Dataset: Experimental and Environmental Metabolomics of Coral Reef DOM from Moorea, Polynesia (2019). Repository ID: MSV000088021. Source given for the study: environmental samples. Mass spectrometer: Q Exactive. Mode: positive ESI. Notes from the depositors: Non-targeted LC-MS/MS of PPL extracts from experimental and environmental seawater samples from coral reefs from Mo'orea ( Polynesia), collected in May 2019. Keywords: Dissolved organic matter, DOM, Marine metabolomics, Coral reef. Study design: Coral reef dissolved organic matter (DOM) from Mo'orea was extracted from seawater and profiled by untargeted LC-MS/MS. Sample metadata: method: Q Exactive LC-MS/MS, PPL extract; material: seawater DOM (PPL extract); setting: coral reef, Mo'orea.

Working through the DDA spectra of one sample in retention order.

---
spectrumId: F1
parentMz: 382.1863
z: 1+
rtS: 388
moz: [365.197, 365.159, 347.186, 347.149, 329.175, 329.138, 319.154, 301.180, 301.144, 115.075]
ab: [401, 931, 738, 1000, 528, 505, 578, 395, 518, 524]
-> Likely formula C19H24O7 ([M+NH4]+, ion C19H28NO7+). Confidence 0.93.
Assigned peaks: 365.159: C19H25O7+ (NH3 lost); 347.149: C19H23O6+ (H2O + NH3 lost); 329.138: C19H21O5+ (2 H2O + NH3 lost); 319.154: C18H23O5+ (CH5NO2 lost); 301.144: C18H21O4+ (CH7NO3 lost); 115.075: C6H11O2+

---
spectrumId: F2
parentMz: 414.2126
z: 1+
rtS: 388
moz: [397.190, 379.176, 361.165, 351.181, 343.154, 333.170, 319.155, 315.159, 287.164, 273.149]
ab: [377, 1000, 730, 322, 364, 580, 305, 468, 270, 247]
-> Likely formula C20H28O8 ([M+NH4]+, ion C20H32NO8+). Confidence 0.98.
Assigned peaks: 379.176: C20H27O7+ (H2O + NH3 lost); 361.165: C20H25O6+ (2 H2O + NH3 lost); 351.181: C19H27O6+ (CH5NO2 lost); 343.154: C20H23O5+ (H9NO3 lost); 333.170: C19H25O5+ (CH7NO3 lost); 319.155: C18H23O5+ (C2H9NO3 lost); 315.159: C19H23O4+ (CH9NO4 lost); 287.164: C18H23O3+; 273.149: C17H21O3+

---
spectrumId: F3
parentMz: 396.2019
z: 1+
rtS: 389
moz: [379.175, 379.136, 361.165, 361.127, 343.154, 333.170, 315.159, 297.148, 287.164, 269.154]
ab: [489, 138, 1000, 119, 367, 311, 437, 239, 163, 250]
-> Likely formula C20H26O7 ([M+NH4]+, ion C20H30NO7+). Confidence 0.97.
Assigned peaks: 379.175: C20H27O7+ (NH3 lost); 361.165: C20H25O6+ (H2O + NH3 lost); 343.154: C20H23O5+ (2 H2O + NH3 lost); 333.170: C19H25O5+ (CH5NO2 lost); 315.159: C19H23O4+ (CH7NO3 lost); 297.148: C19H21O3+ (CH9NO4 lost); 287.164: C18H23O3+; 269.154: C18H21O2+

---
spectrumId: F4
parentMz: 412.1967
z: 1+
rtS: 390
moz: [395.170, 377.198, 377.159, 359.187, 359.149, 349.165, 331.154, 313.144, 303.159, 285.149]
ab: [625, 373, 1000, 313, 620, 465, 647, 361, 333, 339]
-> Likely formula C20H26O8 ([M+NH4]+, ion C20H30NO8+). Confidence 0.97.
Assigned peaks: 395.170: C20H27O8+ (NH3 lost); 377.159: C20H25O7+ (H2O + NH3 lost); 359.149: C20H23O6+ (2 H2O + NH3 lost); 349.165: C19H25O6+ (CH5NO2 lost); 331.154: C19H23O5+ (CH7NO3 lost); 313.144: C19H21O4+ (CH9NO4 lost); 303.159: C18H23O4+; 285.149: C18H21O3+

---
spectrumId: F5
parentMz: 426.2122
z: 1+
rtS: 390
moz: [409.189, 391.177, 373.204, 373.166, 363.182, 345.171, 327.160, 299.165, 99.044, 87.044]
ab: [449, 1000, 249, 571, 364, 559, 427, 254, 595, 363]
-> Likely formula C21H28O8 ([M+NH4]+, ion C21H32NO8+). Confidence 0.96.
Assigned peaks: 391.177: C21H27O7+ (H2O + NH3 lost); 373.166: C21H25O6+ (2 H2O + NH3 lost); 363.182: C20H27O6+ (CH5NO2 lost); 299.165: C19H23O3+; 99.044: C5H7O2+; 87.044: C4H7O2+

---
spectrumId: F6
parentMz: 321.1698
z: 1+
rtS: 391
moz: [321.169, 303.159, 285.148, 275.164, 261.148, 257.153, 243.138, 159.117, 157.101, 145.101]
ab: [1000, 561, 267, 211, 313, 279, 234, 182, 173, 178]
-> Ion formula C18H25O5+; adduct and structure open. Confidence 1.00.
Assigned peaks: 321.169: C18H25O5+ (precursor); 303.159: C18H23O4+ (H2O lost); 285.148: C18H21O3+ (2 H2O lost); 275.164: C17H23O3+ (CH2O2 lost); 261.148: C16H21O3+ (C2H4O2 lost); 257.153: C17H21O2+ (CH2O2 + H2O lost); 243.138: C16H19O2+ (C2H6O3 lost); 159.117: C12H15+; 157.101: C12H13+; 145.101: C11H13+

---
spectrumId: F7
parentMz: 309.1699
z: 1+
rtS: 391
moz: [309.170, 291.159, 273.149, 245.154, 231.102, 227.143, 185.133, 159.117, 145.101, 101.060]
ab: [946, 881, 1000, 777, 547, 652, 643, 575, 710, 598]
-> Likely formula C17H24O5 ([M+H]+, ion C17H25O5+). Confidence 0.89.
Assigned peaks: 309.170: C17H25O5+ (precursor); 291.159: C17H23O4+ (H2O lost); 273.149: C17H21O3+ (2 H2O lost); 245.154: C16H21O2+ (CH2O2 + H2O lost); 231.102: C14H15O3+ (C3H10O2 lost); 227.143: C16H19O+ (CH6O4 lost); 185.133: C14H17+; 159.117: C12H15+; 145.101: C11H13+; 101.060: C5H9O2+

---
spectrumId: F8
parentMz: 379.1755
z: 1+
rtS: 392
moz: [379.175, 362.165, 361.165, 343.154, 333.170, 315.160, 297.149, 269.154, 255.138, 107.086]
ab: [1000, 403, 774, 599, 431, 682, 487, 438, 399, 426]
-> Likely formula C20H26O7 ([M+H]+, ion C20H27O7+). Confidence 0.94.
Assigned peaks: 379.175: C20H27O7+ (precursor); 361.165: C20H25O6+ (H2O lost); 343.154: C20H23O5+ (2 H2O lost); 333.170: C19H25O5+ (CH2O2 lost); 315.160: C19H23O4+ (CH2O2 + H2O lost); 297.149: C19H21O3+ (CH6O4 lost); 269.154: C18H21O2+; 255.138: C17H19O2+; 107.086: C8H11+

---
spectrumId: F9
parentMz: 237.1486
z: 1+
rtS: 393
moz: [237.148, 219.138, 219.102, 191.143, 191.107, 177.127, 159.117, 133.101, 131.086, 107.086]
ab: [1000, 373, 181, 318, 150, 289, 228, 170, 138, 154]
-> Level 3: related to the [M+H]+ ion of parthenolide, C=C1C(=O)OC2C1CCC(C)=CCCC1(C)OC21, with -C (-12.0000 Da). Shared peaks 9, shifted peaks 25. So [M+H]+ of C14H20O3. The formula is firmer than the structure.
Assigned peaks: 237.148: C14H21O3+ (precursor); 219.138: C14H19O2+ (H2O lost); 191.143: C13H19O+ (CH2O2 lost); 191.107: C12H15O2+ (C2H6O lost); 177.127: C12H17O+ (C2H4O2 lost); 159.117: C12H15+ (C2H6O3 lost); 133.101: C10H13+; 131.086: C10H11+; 107.086: C8H11+

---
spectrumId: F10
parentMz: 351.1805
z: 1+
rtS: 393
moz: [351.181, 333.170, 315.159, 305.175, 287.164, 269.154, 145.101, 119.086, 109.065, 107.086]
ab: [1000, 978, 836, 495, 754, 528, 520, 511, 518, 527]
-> Ion formula C19H27O6+; adduct and structure open. Confidence 1.00.
Assigned peaks: 351.181: C19H27O6+ (precursor); 333.170: C19H25O5+ (H2O lost); 315.159: C19H23O4+ (2 H2O lost); 305.175: C18H25O4+ (CH2O2 lost); 287.164: C18H23O3+ (CH2O2 + H2O lost); 269.154: C18H21O2+ (CH6O4 lost); 145.101: C11H13+; 119.086: C9H11+; 109.065: C7H9O+; 107.086: C8H11+

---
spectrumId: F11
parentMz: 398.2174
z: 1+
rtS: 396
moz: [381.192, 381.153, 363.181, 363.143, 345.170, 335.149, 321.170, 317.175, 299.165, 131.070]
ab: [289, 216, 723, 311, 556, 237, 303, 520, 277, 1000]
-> Likely formula C20H28O7 ([M+NH4]+, ion C20H32NO7+). Confidence 0.94.
Assigned peaks: 381.192: C20H29O7+ (NH3 lost); 363.181: C20H27O6+ (H2O + NH3 lost); 345.170: C20H25O5+ (2 H2O + NH3 lost); 335.149: C18H23O6+ (C2H9NO lost); 321.170: C18H25O5+ (C2H7NO2 lost); 317.175: C19H25O4+ (CH7NO3 lost); 299.165: C19H23O3+ (CH9NO4 lost); 131.070: C6H11O3+

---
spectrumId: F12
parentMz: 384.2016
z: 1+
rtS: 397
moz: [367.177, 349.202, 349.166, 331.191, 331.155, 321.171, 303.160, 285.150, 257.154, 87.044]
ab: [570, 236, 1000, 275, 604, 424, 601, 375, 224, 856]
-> Likely formula C19H26O7 ([M+NH4]+, ion C19H30NO7+). Confidence 0.96.
Assigned peaks: 349.166: C19H25O6+ (H2O + NH3 lost); 331.155: C19H23O5+ (2 H2O + NH3 lost); 303.160: C18H23O4+ (CH7NO3 lost); 257.154: C17H21O2+; 87.044: C4H7O2+

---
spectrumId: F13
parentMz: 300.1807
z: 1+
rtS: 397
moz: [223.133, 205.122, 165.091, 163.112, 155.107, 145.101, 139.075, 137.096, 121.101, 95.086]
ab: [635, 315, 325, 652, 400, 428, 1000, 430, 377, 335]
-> Ion formula C15H26NO5+; adduct and structure open. Confidence 1.00.
Assigned peaks: 223.133: C13H19O3+ (C2H7NO2 lost); 205.122: C13H17O2+ (C2H9NO3 lost); 165.091: C10H13O2+; 163.112: C11H15O+; 155.107: C9H15O2+; 145.101: C11H13+; 139.075: C8H11O2+; 137.096: C9H13O+; 121.101: C9H13+; 95.086: C7H11+

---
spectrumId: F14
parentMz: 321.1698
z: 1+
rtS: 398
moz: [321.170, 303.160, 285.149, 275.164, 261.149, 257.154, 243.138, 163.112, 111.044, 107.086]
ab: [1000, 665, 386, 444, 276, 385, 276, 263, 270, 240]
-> Ion formula C18H25O5+; adduct and structure open. Confidence 1.00.
Assigned peaks: 321.170: C18H25O5+ (precursor); 303.160: C18H23O4+ (H2O lost); 285.149: C18H21O3+ (2 H2O lost); 275.164: C17H23O3+ (CH2O2 lost); 261.149: C16H21O3+ (C2H4O2 lost); 257.154: C17H21O2+ (CH2O2 + H2O lost); 243.138: C16H19O2+ (C2H6O3 lost); 163.112: C11H15O+; 111.044: C6H7O2+; 107.086: C8H11+

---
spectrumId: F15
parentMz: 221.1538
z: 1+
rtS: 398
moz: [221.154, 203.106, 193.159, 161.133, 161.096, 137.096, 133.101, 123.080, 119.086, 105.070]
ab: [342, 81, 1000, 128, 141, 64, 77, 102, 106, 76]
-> Ion formula C14H21O2+; adduct and structure open. Confidence 1.00.
Assigned peaks: 221.154: C14H21O2+ (precursor); 193.159: C13H21O+ (CO lost); 161.133: C12H17+ (C2H4O2 lost); 161.096: C11H13O+ (C3H8O lost); 137.096: C9H13O+ (C5H8O lost); 133.101: C10H13+ (C4H8O2 lost); 123.080: C8H11O+ (C6H10O lost); 119.086: C9H11+; 105.070: C8H9+

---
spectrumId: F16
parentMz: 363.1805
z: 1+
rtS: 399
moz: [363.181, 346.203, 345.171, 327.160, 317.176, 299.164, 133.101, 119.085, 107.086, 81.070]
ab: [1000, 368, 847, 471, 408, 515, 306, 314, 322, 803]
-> Ion formula C20H27O6+; adduct and structure open. Confidence 1.00.
Assigned peaks: 363.181: C20H27O6+ (precursor); 345.171: C20H25O5+ (H2O lost); 327.160: C20H23O4+ (2 H2O lost); 317.176: C19H25O4+ (CH2O2 lost); 299.164: C19H23O3+ (CH2O2 + H2O lost); 133.101: C10H13+; 119.085: C9H11+; 107.086: C8H11+; 81.070: C6H9+

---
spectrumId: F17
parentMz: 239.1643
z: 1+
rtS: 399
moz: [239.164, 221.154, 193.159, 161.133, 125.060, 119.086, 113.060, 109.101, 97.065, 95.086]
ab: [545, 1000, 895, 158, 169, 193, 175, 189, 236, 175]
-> Ion formula C14H23O3+; adduct and structure open. Confidence 1.00.
Assigned peaks: 239.164: C14H23O3+ (precursor); 221.154: C14H21O2+ (H2O lost); 193.159: C13H21O+ (CH2O2 lost); 161.133: C12H17+ (C2H6O3 lost); 125.060: C7H9O2+; 119.086: C9H11+; 113.060: C6H9O2+; 109.101: C8H13+; 97.065: C6H9O+; 95.086: C7H11+

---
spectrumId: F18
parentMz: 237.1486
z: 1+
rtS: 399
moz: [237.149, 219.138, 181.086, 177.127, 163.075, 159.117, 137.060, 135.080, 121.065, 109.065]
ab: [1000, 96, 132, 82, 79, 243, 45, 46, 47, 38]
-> Likely formula C14H20O3 ([M+H]+, ion C14H21O3+). Confidence 0.90.
Assigned peaks: 237.149: C14H21O3+ (precursor); 219.138: C14H19O2+ (H2O lost); 181.086: C10H13O3+ (C4H8 lost); 177.127: C12H17O+ (C2H4O2 lost); 163.075: C10H11O2+ (C4H10O lost); 159.117: C12H15+ (C2H6O3 lost); 137.060: C8H9O2+; 135.080: C9H11O+; 121.065: C8H9O+; 109.065: C7H9O+

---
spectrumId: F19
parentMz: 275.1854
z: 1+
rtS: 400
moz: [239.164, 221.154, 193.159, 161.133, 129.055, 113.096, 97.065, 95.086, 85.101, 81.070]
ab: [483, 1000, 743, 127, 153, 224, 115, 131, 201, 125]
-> Likely formula C14H26O5 ([M+H]+, ion C14H27O5+). Confidence 0.99.
Assigned peaks: 239.164: C14H23O3+ (2 H2O lost); 221.154: C14H21O2+ (3 H2O lost); 193.159: C13H21O+ (CH6O4 lost); 161.133: C12H17+; 129.055: C6H9O3+; 113.096: C7H13O+; 97.065: C6H9O+; 95.086: C7H11+; 85.101: C6H13+; 81.070: C6H9+

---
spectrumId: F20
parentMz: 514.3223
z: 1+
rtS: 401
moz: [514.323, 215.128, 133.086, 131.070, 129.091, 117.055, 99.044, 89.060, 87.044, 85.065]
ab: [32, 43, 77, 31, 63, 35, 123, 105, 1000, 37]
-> Likely formula C23H44O11 ([M+NH4]+, ion C23H48NO11+). Confidence 0.95.
Assigned peaks: 514.323: C23H48NO11+ (precursor); 215.128: C11H19O4+; 133.086: C6H13O3+; 129.091: C7H13O2+; 99.044: C5H7O2+; 89.060: C4H9O2+; 87.044: C4H7O2+

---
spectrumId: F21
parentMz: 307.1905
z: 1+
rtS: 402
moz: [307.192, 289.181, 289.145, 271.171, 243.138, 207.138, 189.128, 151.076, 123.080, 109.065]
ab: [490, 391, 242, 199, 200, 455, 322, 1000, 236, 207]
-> Ion formula C18H27O4+; adduct and structure open. Confidence 1.00.
Assigned peaks: 307.192: C18H27O4+ (precursor); 243.138: C16H19O2+ (C2H8O2 lost); 207.138: C13H19O2+; 189.128: C13H17O+; 151.076: C9H11O2+; 123.080: C8H11O+; 109.065: C7H9O+

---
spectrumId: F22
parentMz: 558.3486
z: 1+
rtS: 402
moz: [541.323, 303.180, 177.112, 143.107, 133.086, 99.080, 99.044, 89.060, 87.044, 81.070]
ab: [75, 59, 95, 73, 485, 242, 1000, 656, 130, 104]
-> Likely formula C25H48O12 ([M+NH4]+, ion C25H52NO12+). Confidence 0.99.
Assigned peaks: 541.323: C25H49O12+ (NH3 lost); 303.180: C15H27O6+; 177.112: C8H17O4+; 143.107: C8H15O2+; 133.086: C6H13O3+; 99.080: C6H11O+; 99.044: C5H7O2+; 89.060: C4H9O2+; 87.044: C4H7O2+; 81.070: C6H9+

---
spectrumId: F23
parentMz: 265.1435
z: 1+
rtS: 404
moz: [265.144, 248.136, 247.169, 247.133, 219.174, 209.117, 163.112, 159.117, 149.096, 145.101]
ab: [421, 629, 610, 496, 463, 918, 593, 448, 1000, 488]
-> Ion formula C15H21O4+; adduct and structure open. Confidence 1.00.
Assigned peaks: 265.144: C15H21O4+ (precursor); 247.133: C15H19O3+ (H2O lost); 209.117: C12H17O3+ (C3H4O lost); 163.112: C11H15O+; 159.117: C12H15+; 149.096: C10H13O+; 145.101: C11H13+

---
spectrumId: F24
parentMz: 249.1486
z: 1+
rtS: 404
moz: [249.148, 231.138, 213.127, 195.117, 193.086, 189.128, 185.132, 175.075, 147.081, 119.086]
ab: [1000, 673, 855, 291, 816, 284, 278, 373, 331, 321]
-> Ion formula C15H21O3+; adduct and structure open. Confidence 1.00.
Assigned peaks: 249.148: C15H21O3+ (precursor); 231.138: C15H19O2+ (H2O lost); 213.127: C15H17O+ (2 H2O lost); 195.117: C15H15+ (3 H2O lost); 193.086: C11H13O3+ (C4H8 lost); 189.128: C13H17O+ (C2H4O2 lost); 185.132: C14H17+ (CH2O2 + H2O lost); 175.075: C11H11O2+ (C4H10O lost); 147.081: C10H11O+; 119.086: C9H11+

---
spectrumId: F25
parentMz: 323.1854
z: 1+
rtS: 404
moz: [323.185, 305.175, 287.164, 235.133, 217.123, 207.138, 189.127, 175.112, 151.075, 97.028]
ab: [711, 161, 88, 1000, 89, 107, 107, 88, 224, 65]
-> Ion formula C18H27O5+; adduct and structure open. Confidence 1.00.
Assigned peaks: 323.185: C18H27O5+ (precursor); 305.175: C18H25O4+ (H2O lost); 287.164: C18H23O3+ (2 H2O lost); 235.133: C14H19O3+ (C4H8O2 lost); 217.123: C14H17O2+; 207.138: C13H19O2+; 189.127: C13H17O+; 175.112: C12H15O+; 151.075: C9H11O2+; 97.028: C5H5O2+

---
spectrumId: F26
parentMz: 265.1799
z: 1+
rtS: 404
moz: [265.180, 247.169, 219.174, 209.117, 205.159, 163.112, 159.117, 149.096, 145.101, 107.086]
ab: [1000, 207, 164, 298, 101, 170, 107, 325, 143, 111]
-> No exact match. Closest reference: Zerumbone epoxide, CC1=CCCC2(C)OC2CC(C)(C)C=CC1=O ([M+H]+ 235.1693), shifted by +30.0106 (+CH2O). (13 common, 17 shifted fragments) Ion C16H25O3+, neutral C16H24O3. The formula is firmer than the structure.
Assigned peaks: 265.180: C16H25O3+ (precursor); 247.169: C16H23O2+ (H2O lost); 219.174: C15H23O+ (CH2O2 lost); 209.117: C12H17O3+ (C4H8 lost); 205.159: C14H21O+ (C2H4O2 lost); 163.112: C11H15O+; 159.117: C12H15+; 149.096: C10H13O+; 145.101: C11H13+; 107.086: C8H11+

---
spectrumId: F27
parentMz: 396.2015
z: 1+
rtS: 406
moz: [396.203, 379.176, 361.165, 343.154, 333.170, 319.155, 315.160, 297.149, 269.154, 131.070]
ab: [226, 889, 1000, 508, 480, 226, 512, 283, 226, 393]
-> Likely formula C20H26O7 ([M+NH4]+, ion C20H30NO7+). Confidence 0.95.
Assigned peaks: 396.203: C20H30NO7+ (precursor); 379.176: C20H27O7+ (NH3 lost); 361.165: C20H25O6+ (H2O + NH3 lost); 343.154: C20H23O5+ (2 H2O + NH3 lost); 333.170: C19H25O5+ (CH5NO2 lost); 319.155: C18H23O5+ (C2H7NO2 lost); 315.160: C19H23O4+ (CH7NO3 lost); 297.149: C19H21O3+ (CH9NO4 lost); 269.154: C18H21O2+; 131.070: C6H11O3+

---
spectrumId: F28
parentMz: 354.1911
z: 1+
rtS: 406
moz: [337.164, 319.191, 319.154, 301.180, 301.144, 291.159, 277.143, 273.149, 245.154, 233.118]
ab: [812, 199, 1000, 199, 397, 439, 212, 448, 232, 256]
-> Likely formula C18H24O6 ([M+NH4]+, ion C18H28NO6+). Confidence 0.96.
Assigned peaks: 337.164: C18H25O6+ (NH3 lost); 319.154: C18H23O5+ (H2O + NH3 lost); 301.144: C18H21O4+ (2 H2O + NH3 lost); 291.159: C17H23O4+ (CH5NO2 lost); 277.143: C16H21O4+ (C2H7NO2 lost); 273.149: C17H21O3+ (CH7NO3 lost); 245.154: C16H21O2+; 233.118: C14H17O3+

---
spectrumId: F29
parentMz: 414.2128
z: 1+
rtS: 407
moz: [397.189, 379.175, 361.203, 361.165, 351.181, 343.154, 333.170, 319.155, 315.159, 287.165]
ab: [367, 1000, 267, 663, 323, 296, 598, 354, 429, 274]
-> Likely formula C20H28O8 ([M+NH4]+, ion C20H32NO8+). Confidence 0.97.
Assigned peaks: 379.175: C20H27O7+ (H2O + NH3 lost); 361.165: C20H25O6+ (2 H2O + NH3 lost); 351.181: C19H27O6+ (CH5NO2 lost); 343.154: C20H23O5+ (H9NO3 lost); 333.170: C19H25O5+ (CH7NO3 lost); 319.155: C18H23O5+ (C2H9NO3 lost); 315.159: C19H23O4+ (CH9NO4 lost); 287.165: C18H23O3+

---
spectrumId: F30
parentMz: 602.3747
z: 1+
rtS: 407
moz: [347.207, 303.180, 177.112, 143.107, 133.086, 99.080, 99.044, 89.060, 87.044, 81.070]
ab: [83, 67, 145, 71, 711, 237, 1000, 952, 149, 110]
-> Likely formula C27H52O13 ([M+NH4]+, ion C27H56NO13+). Confidence 1.00.
Assigned peaks: 303.180: C15H27O6+; 177.112: C8H17O4+; 143.107: C8H15O2+; 133.086: C6H13O3+; 99.080: C6H11O+; 99.044: C5H7O2+; 89.060: C4H9O2+; 87.044: C4H7O2+; 81.070: C6H9+

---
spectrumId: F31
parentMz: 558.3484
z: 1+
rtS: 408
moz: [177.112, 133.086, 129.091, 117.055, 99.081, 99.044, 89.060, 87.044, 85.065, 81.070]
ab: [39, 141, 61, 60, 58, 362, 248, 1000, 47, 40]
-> Likely formula C25H48O12 ([M+NH4]+, ion C25H52NO12+). Confidence 0.99.
Assigned peaks: 133.086: C6H13O3+; 129.091: C7H13O2+; 117.055: C5H9O3+; 99.081: C6H11O+; 99.044: C5H7O2+; 89.060: C4H9O2+; 87.044: C4H7O2+; 85.065: C5H9O+

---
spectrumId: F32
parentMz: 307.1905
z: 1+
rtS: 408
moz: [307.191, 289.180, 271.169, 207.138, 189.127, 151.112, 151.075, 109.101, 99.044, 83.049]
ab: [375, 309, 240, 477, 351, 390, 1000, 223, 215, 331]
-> Ion formula C18H27O4+; adduct and structure open. Confidence 1.00.
Assigned peaks: 307.191: C18H27O4+ (precursor); 289.180: C18H25O3+ (H2O lost); 271.169: C18H23O2+ (2 H2O lost); 207.138: C13H19O2+; 189.127: C13H17O+; 151.112: C10H15O+; 151.075: C9H11O2+; 109.101: C8H13+; 99.044: C5H7O2+; 83.049: C5H7O+

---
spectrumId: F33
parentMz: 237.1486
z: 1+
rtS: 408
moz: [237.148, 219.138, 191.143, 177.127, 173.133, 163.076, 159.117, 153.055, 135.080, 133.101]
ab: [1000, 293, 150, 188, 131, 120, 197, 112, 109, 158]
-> Likely formula C14H20O3 ([M+H]+, ion C14H21O3+). Confidence 0.88.
Assigned peaks: 237.148: C14H21O3+ (precursor); 219.138: C14H19O2+ (H2O lost); 191.143: C13H19O+ (CH2O2 lost); 177.127: C12H17O+ (C2H4O2 lost); 173.133: C13H17+ (CH2O2 + H2O lost); 163.076: C10H11O2+ (C4H10O lost); 159.117: C12H15+ (C2H6O3 lost); 153.055: C8H9O3+ (C6H12 lost); 135.080: C9H11O+; 133.101: C10H13+

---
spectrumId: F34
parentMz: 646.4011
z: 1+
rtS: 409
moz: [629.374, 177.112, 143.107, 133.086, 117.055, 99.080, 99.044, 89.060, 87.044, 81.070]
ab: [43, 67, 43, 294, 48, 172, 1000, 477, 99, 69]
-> Likely formula C29H56O14 ([M+NH4]+, ion C29H60NO14+). Confidence 0.99.
Assigned peaks: 629.374: C29H57O14+ (NH3 lost); 177.112: C8H17O4+; 143.107: C8H15O2+; 133.086: C6H13O3+; 117.055: C5H9O3+; 99.080: C6H11O+; 99.044: C5H7O2+; 89.060: C4H9O2+; 87.044: C4H7O2+; 81.070: C6H9+
Chance of each structure for C29H56O14 [M+NH4]+: 0.21 C#CCOCCOCCOCCOCCOCCOCCOCCOCCOCCOCCOCCOCCOCCO; 0.79 not listed

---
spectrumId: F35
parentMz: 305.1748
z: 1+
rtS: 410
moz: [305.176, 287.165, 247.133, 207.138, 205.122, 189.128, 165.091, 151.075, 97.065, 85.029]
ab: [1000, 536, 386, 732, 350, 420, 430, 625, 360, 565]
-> Ion formula C18H25O4+; adduct and structure open. Confidence 1.00.
Assigned peaks: 305.176: C18H25O4+ (precursor); 287.165: C18H23O3+ (H2O lost); 247.133: C15H19O3+ (C3H6O lost); 207.138: C13H19O2+ (C5H6O2 lost); 205.122: C13H17O2+; 189.128: C13H17O+; 165.091: C10H13O2+; 151.075: C9H11O2+; 97.065: C6H9O+; 85.029: C4H5O2+

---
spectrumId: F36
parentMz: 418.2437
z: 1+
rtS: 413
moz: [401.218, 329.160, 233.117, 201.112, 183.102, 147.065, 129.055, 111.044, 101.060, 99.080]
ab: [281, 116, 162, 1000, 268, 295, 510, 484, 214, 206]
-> Ion formula C20H36NO8+; adduct and structure open. Confidence 1.00.
Assigned peaks: 401.218: C20H33O8+ (NH3 lost); 329.160: C16H25O7+ (C4H11NO lost); 201.112: C10H17O4+; 183.102: C10H15O3+; 147.065: C6H11O4+; 129.055: C6H9O3+; 111.044: C6H7O2+; 101.060: C5H9O2+; 99.080: C6H11O+

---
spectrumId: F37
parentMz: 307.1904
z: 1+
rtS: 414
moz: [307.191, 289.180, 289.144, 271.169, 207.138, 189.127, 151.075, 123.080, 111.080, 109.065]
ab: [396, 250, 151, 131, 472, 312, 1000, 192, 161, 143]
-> Ion formula C18H27O4+; adduct and structure open. Confidence 1.00.
Assigned peaks: 307.191: C18H27O4+ (precursor); 289.180: C18H25O3+ (H2O lost); 271.169: C18H23O2+ (2 H2O lost); 207.138: C13H19O2+; 189.127: C13H17O+; 151.075: C9H11O2+; 123.080: C8H11O+; 111.080: C7H11O+; 109.065: C7H9O+

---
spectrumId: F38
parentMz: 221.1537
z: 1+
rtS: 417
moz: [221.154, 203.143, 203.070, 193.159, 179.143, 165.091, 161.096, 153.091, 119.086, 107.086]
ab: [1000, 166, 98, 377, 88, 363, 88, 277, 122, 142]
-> Ion formula C14H21O2+; adduct and structure open. Confidence 1.00.
Assigned peaks: 221.154: C14H21O2+ (precursor); 203.143: C14H19O+ (H2O lost); 193.159: C13H21O+ (CO lost); 179.143: C12H19O+ (C2H2O lost); 165.091: C10H13O2+ (C4H8 lost); 161.096: C11H13O+ (C3H8O lost); 153.091: C9H13O2+ (C5H8 lost); 119.086: C9H11+; 107.086: C8H11+
